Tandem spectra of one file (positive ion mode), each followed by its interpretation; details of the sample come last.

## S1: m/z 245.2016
strong (>30%): 70.0648 [C4H8N+] 91.0539 [C7H7+]
medium (5-30%): 58.0649 [C3H8N+] 98.0597 120.0805 [C8H10N+] 153.1385 [C9H17N2+ loss of C7H8] 154.0736 245.2016 [C16H25N2+ precursor]
The ion is C16H25N2+. tR 4.2 min.

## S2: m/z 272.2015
strong (>30%): 91.0540 [C7H7+] 137.0960 [C9H13O+] 180.1385 [C11H18NO+ loss of C7H8]
medium (5-30%): 58.0650 [C3H8N+] 272.2019 [C18H26NO+ precursor]
The ion is C18H26NO+. Likely class: Benzene and substituted derivatives. tR 4.2 min.

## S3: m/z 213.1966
strong (>30%): 70.0650 [C4H8N+] 72.0807 [C4H10N+] 124.1121 [C8H14N+ loss of C4H11NO]
medium (5-30%): 55.0542 [C4H7+] 69.0697 [C5H9+] 86.0963 [C5H12N+] 87.0915 [C4H11N2+] 126.1277 [C8H16N+ loss of C4H9NO] 195.1854 [C12H23N2+ loss of H2O] 213.1970 [C12H25N2O+ precursor]
Ion C12H25N2O+, likely [M+H]+ of C12H24N2O; structure open. tR 4.2 min.

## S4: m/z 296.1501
strong (>30%): 178.0863 [C10H12NO2+]
medium (5-30%): 136.0757 [C8H10NO+] 150.0911 [C9H12NO+] 160.0758 [C10H10NO+] 222.0764 [C11H12NO4+ loss of C4H10O]
weak (<5%): 148.0754 [C9H10NO+]
The ion is C15H22NO5+. tR 4.2 min.

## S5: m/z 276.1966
strong (>30%): 91.0541 [C7H7+]
medium (5-30%): 58.0651 [C3H8N+] 184.1332 [C10H18NO2+ loss of C7H8] 276.1961 [C17H26NO2+ precursor]
The ion is C17H26NO2+. Likely class: Benzene and substituted derivatives. tR 4.2 min.

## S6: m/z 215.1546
strong (>30%): 173.1075 [C11H13N2+ loss of C3H6] 215.1546 [C14H19N2+ precursor]
medium (5-30%): 70.0650 [C4H8N+] 172.0997 [C11H12N2+•]
Ion C14H19N2+, likely [M+H]+ of C14H18N2; structure open. tR 4.4 min.

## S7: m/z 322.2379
strong (>30%): 91.0541 [C7H7+]
medium (5-30%): 214.1807 [C12H24NO2+] 230.1757 [C12H24NO3+ loss of C7H8] 322.2388 [C19H32NO3+ precursor]
The ion is C19H32NO3+. tR 4.5 min.

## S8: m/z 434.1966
strong (>30%): 159.0838 [C8H15OS+]
medium (5-30%): 71.0491 [C4H7O+] 76.0214 [C2H6NS+] 127.1117 [C8H15O+] 162.0218 [C5H8NO3S+] 179.0484 202.1262 [C10H20NOS+] 287.1426 [C13H23N2O3S+] 305.1531 [C13H25N2O4S+]
Ion C18H32N3O7S+, likely [M+H]+ of C18H31N3O7S; structure open. Likely class: Carboxylic acids and derivatives. tR 4.5 min.
Possible structures for C18H31N3O7S [M+H]+ (probability): 0.21 CCCCCC(=O)CCSCC(NC(=O)CCC(N)C(=O)O)C(=O)NCC(=O)O (in silico) | 0.79 not listed

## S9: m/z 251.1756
strong (>30%): 59.0490 [C3H7O+] 70.0650 [C4H8N+] 150.0914 [C9H12NO+] 192.1385 [C12H18NO+ loss of C2H5NO]
medium (5-30%): 72.0806 [C4H10N+] 110.0712 114.0914 [C6H12NO+] 122.0961 [C8H12N+] 138.0912 [C8H12NO+] 209.1651 [C12H21N2O+ loss of C2H2O]
The ion is C14H23N2O2+. tR 4.6 min.

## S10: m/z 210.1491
strong (>30%): 70.0649 [C4H8N+] 86.0962 [C5H12N+]
medium (5-30%): 98.0599 [C5H8NO+] 114.0913 [C6H12NO+ loss of C6H8O] 137.0790 138.1277 [C9H16N+ loss of C3H4O2]
weak (<5%): 72.0442 [C3H6NO+] 86.0598 [C4H8NO+] 136.0757 [C8H10NO+ loss of C4H10O] 183.1493
The ion is C12H20NO2+. tR 4.6 min.

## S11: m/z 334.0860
strong (>30%): 86.0057 [C3H4NS+] 91.0540 [C7H7+] 114.0006 [C4H4NOS+] 130.0651 [C9H8N+] 143.0273 [C5H7N2OS+] 146.0600 [C9H8NO+] 171.0225 189.0330
medium (5-30%): 145.0762 [C9H9N2+] 242.1756
Ion C15H16N3O4S+, likely [M+H]+ of C15H15N3O4S; structure open. Likely class: Carboxylic acids and derivatives. tR 4.6 min.

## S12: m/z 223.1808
strong (>30%): 84.0806 [C5H10N+] 150.0912 [C9H12NO+ loss of C4H11N]
medium (5-30%): 69.0698 [C5H9+] 82.0650 [C5H8N+] 86.0962 [C5H12N+] 93.0696 [C7H9+] 122.0962 [C8H12N+] 138.0912 [C8H12NO+ loss of C5H11N] 206.1540 [C13H20NO+ loss of NH3] 223.1802 [C13H23N2O+ precursor]
Ion C13H23N2O+, likely [M+H]+ of C13H22N2O; structure open. tR 4.7 min.

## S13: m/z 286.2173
strong (>30%): 58.0649 [C3H8N+] 91.0539 [C7H7+] 194.1539 [C12H20NO+ loss of C7H8]
medium (5-30%): 286.2172 [C19H28NO+ precursor]
weak (<5%): 133.1013 [C10H13+] 151.1115 [C10H15O+]
Ion C19H28NO+, likely [M]+ of C19H28NO; structure open. tR 4.8 min.

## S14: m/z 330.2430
strong (>30%): 91.0547 [C7H7+]
medium (5-30%): 78.9975 137.0964 [C9H13O+] 195.1389 238.1826 330.2455 [C21H32NO2+ precursor]
The ion is C21H32NO2+. tR 4.8 min.

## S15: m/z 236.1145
strong (>30%): 180.0515 [C6H6N5O2+ loss of C4H8]
medium (5-30%): 57.0697 [C4H9+] 110.0346 [C4H4N3O+] 181.0356 236.1147 [C10H14N5O2+ precursor]
weak (<5%): 153.0405 [C5H5N4O2+ loss of C5H9N]
The ion is C10H14N5O2+. tR 4.8 min.

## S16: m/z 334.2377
strong (>30%): 91.0542 [C7H7+]
medium (5-30%): 199.1327 [C11H19O3+] 242.1751 [C13H24NO3+ loss of C7H8] 334.2372 [C20H32NO3+ precursor]
The ion is C20H32NO3+. tR 4.9 min.
Possible structures for C20H32NO3 [M]+ (probability): 0.11 C[N+](C)(CCCCC(=O)CCCCCC(=O)O)Cc1ccccc1 (in silico) | 0.89 not listed

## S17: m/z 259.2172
strong (>30%): 91.0540 [C7H7+]
medium (5-30%): 58.0650 [C3H8N+] 167.1543 [C10H19N2+ loss of C7H8] 259.2177 [C17H27N2+ precursor]
The ion is C17H27N2+. tR 4.9 min.

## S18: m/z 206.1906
strong (>30%): 91.0541 [C7H7+]
medium (5-30%): 58.0651 [C3H8N+] 114.1276 [C7H16N+ loss of C7H8] 206.1904 [C14H24N+ precursor]
Ion C14H24N+, likely [M+H]+ of C14H23N; structure open. Likely class: Benzene and substituted derivatives. tR 4.9 min.
Possible structures (probability): 0.06 N-benzylheptan-1-amine, CCCCCCCNCc1ccccc1 as [M+H]+ | 0.03 benzyl-dimethyl-(3-methylbutyl)azanium, CC(C)CC[N+](C)(C)Cc1ccccc1 as [M]+ | 0.03 Phenylpropylaminopentane, CCCNC(CCC)Cc1ccccc1 as [M+H]+ | 0.88 not listed

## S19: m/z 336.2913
strong (>30%): 91.0541 [C7H7+]
medium (5-30%): 244.1914
The ion is C21H38NO2+. tR 4.9 min.

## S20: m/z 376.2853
strong (>30%): 91.0541 [C7H7+] 376.2861 [C23H38NO3+ precursor]
medium (5-30%): 97.0648 [C6H9O+] 223.1706 224.1346 268.2280 284.2232
weak (<5%): 146.0656 179.9565
The ion is C23H38NO3+. tR 5.0 min.

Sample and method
Organism or sample type: Escherichia coli
MS platform: Orbitrap ID-X
Study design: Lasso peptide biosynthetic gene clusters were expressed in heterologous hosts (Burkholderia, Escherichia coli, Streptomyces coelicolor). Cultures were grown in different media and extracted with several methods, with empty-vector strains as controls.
Extract: butanol
Method: Orbitrap ID-X LC-MS/MS
Study: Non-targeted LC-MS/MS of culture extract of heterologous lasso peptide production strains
